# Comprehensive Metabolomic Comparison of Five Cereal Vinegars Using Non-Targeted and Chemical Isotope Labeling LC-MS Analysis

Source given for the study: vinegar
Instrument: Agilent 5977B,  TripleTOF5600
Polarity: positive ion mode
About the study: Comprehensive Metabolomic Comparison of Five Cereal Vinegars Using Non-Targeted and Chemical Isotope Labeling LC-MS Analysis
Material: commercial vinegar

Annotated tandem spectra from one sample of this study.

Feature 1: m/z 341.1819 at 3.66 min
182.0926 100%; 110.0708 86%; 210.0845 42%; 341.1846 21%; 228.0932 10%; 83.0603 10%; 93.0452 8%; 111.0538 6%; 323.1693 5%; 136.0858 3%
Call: Ion C15H25N4O5+, likely [M+H]+ of C15H24N4O5; structure open.
Ranked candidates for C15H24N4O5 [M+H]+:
9% CC(C)CC(NC(=O)C(Cc1cnc[nH]1)NC(=O)C(C)O)C(=O)O (in silico)
3% CCC(C)C(NC(=O)C(Cc1cnc[nH]1)NC(=O)C(C)O)C(=O)O (in silico)
88% something else
Fragment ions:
341.1846 = C15H25N4O5+ (precursor)
182.0926 = C8H12N3O2+
110.0708 = C5H8N3+
93.0452 = C5H5N2+
83.0603 = C4H7N2+

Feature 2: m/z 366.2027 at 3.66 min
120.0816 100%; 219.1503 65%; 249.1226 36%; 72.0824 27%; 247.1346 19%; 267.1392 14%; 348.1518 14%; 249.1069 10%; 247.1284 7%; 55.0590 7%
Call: Ion C18H28N3O5+, likely [M+H]+ of C18H27N3O5; structure open. Likely class: Polypeptides.
Ranked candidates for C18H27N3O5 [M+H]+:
21% Phe-Val-Thr, CC(C)C(NC(=O)C(N)Cc1ccccc1)C(=O)NC(C(=O)O)C(C)O
6% Val-Phe-Thr, CC(C)C(N)C(=O)NC(Cc1ccccc1)C(=O)NC(C(=O)O)C(C)O
73% something else
Fragment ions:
249.1226 = C13H17N2O3+
247.1346 = C15H19O3+
247.1284 = C10H19N2O5+
219.1503 = C13H19N2O+
120.0816 = C8H10N+

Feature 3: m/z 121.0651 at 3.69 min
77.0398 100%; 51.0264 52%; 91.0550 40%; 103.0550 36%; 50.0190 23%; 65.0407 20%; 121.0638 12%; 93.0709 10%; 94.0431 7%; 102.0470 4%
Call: Ion formula C8H9O+; adduct and structure open.
Fragment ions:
121.0638 = C8H9O+ (precursor)
103.0550 = C8H7+ (H2O lost)
93.0709 = C7H9+ (CO lost)
91.0550 = C7H7+ (CH2O lost)
77.0398 = C6H5+ (C2H4O lost)

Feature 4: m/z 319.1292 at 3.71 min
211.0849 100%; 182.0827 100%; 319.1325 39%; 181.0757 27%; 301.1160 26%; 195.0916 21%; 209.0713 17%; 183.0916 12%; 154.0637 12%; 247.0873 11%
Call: Ion C16H19N2O5+, likely [M+H]+ of C16H18N2O5; structure open.
Ranked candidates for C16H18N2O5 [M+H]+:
15% 1-(1H-benzo[f]benzimidazol-2-yl)pentane-1,2,3,4,5-pentol, OCC(O)C(O)C(O)C(O)c1nc2cc3ccccc3cc2[nH]1
13% 1-(1H-perimidin-2-yl)pentane-1,2,3,4,5-pentol, OCC(O)C(O)C(O)C(O)C1=Nc2cccc3cccc(c23)N1
12% 1-(9H-pyrido[3,4-b]indol-1-yl)pentane-1,2,3,4,5-pentol, OCC(O)C(O)C(O)C(O)c1nccc2c1[nH]c1ccccc12 (in silico)
5% OCc1cc2c([nH]c3ccccc32)c(C(O)C(O)C(O)CO)n1
55% something else
Fragment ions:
319.1325 = C16H19N2O5+ (precursor)
247.0873 = C16H11N2O+ (H8O4 lost)
211.0849 = C10H13NO4+•
209.0713 = C13H9N2O+
195.0916 = C13H11N2+
183.0916 = C12H11N2+
182.0827 = C9H12NO3+
181.0757 = C12H9N2+
154.0637 = C8H10O3+•

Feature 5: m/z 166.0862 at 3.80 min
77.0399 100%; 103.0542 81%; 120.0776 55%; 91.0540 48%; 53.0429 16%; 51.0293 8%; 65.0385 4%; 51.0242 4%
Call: Ion formula C9H12NO2+; adduct and structure open.
Fragment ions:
103.0542 = C8H7+ (CH5NO2 lost)
91.0540 = C7H7+ (C2H5NO2 lost)
77.0399 = C6H5+ (C3H7NO2 lost)
65.0385 = C5H5+

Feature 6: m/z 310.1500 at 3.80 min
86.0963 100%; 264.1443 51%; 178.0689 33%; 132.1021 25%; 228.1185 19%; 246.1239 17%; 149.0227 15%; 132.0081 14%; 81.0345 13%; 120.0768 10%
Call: Ion C12H24NO8+, likely [M+H]+ of C12H23NO8; structure open. Likely class: Carboxylic acids and derivatives.
Ranked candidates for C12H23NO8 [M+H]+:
16% CCC(C)C(NC(=O)C(O)C(O)C(O)C(O)CO)C(=O)O (in silico)
12% CC(C)CC(NC(=O)C(O)C(O)C(O)C(O)CO)C(=O)O
72% something else
Fragment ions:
264.1443 = C11H22NO6+ (CH2O2 lost)
149.0227 = C8H5O3+
132.1021 = C6H14NO2+
86.0963 = C5H12N+
81.0345 = C5H5O+

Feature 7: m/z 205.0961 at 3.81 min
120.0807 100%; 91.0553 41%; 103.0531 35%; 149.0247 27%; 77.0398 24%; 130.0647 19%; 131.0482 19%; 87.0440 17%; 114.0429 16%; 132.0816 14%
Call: Ion C11H13N2O2+, likely [M+H]+ of C11H12N2O2; structure open. Likely class: Carboxylic acids and derivatives.
Ranked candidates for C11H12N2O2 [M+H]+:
30% O=C1CNC(=O)C(Cc2ccccc2)N1
5% O=C1N=C(CO)NC1Cc1ccccc1 (in silico)
4% 2-(aminomethyl)-4-benzyl-4H-1,3-oxazol-5-one, NCC1=NC(Cc2ccccc2)C(=O)O1
61% something else
Fragment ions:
132.0816 = C9H10N+ (C2H3NO2 lost)
131.0482 = C9H7O+ (C2H6N2O lost)
130.0647 = C9H8N+ (C2H5NO2 lost)
120.0807 = C8H10N+ (C3H3NO2 lost)
91.0553 = C7H7+
87.0440 = C4H7O2+
77.0398 = C6H5+

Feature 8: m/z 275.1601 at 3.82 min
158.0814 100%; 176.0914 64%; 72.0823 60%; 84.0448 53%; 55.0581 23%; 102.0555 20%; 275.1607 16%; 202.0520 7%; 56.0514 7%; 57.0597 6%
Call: Ion C12H23N2O5+, likely [M+H]+ of C12H22N2O5; structure open. Likely class: Carboxylic acids and derivatives.
Ranked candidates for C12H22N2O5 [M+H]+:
20% CCOC(=O)C(CCC(=O)O)NC(=O)C(N)C(C)C (in silico)
80% something else
Fragment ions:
275.1607 = C12H23N2O5+ (precursor)
176.0914 = C7H14NO4+ (C5H9NO lost)
158.0814 = C7H12NO3+
102.0555 = C4H8NO2+
84.0448 = C4H6NO+

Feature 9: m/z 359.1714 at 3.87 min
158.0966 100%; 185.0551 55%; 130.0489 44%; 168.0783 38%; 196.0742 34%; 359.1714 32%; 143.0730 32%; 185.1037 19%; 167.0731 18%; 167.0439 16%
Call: Ion C18H23N4O4+, likely [M+H]+ of C18H22N4O4; structure open. Likely class: Carboxylic acids and derivatives.
Ranked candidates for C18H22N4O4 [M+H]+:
18% CC1NC(C(=O)NC(CCC(N)=O)C(=O)O)Cc2c1[nH]c1ccccc21 (in silico)
82% something else
Fragment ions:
359.1714 = C18H23N4O4+ (precursor)
185.1037 = C7H13N4O2+
185.0551 = C7H9N2O4+
167.0731 = C12H9N+•
158.0966 = C11H12N+
143.0730 = C10H9N+•

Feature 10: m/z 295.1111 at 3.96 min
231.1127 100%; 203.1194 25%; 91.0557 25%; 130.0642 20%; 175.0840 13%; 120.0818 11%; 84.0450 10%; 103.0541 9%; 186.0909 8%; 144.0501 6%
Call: Ion C14H19N2O3S+, likely [M+H]+ of C14H18N2O3S; structure open. Likely class: Carboxylic acids and derivatives.
Fragment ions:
231.1127 = C13H15N2O2+ (CH4OS lost)
203.1194 = C12H15N2O+ (C2H4O2S lost)
186.0909 = C12H12NO+
130.0642 = C9H8N+
120.0818 = C8H10N+
103.0541 = C8H7+
84.0450 = C4H6NO+

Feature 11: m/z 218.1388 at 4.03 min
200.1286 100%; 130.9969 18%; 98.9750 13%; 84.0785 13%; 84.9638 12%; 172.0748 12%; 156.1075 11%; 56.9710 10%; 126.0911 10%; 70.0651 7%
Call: Ion formula C10H20NO4+; adduct and structure open.
Fragment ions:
200.1286 = C10H18NO3+ (H2O lost)
126.0911 = C7H12NO+ (C3H8O3 lost)
70.0651 = C4H8N+

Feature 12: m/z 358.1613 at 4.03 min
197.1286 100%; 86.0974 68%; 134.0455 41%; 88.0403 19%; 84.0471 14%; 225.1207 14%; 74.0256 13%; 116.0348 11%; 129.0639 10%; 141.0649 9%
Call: Ion C15H24N3O7+, likely [M+H]+ of C15H23N3O7; structure open.
Ranked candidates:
16% CC(C)CC(NC(=O)C1CCC(=O)N1)C(=O)NC(CC(=O)O)C(=O)O as [M+H]+ (in silico)
4% Glu-Leu-Asp, CC(C)CC(NC(=O)C(N)CCC(=O)O)C(=O)NC(CC(=O)O)C(=O)O as [M+H-H2O]+
80% something else
Fragment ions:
197.1286 = C10H17N2O2+
141.0649 = C6H9N2O2+
134.0455 = C4H8NO4+
116.0348 = C4H6NO3+
88.0403 = C3H6NO2+
86.0974 = C5H12N+
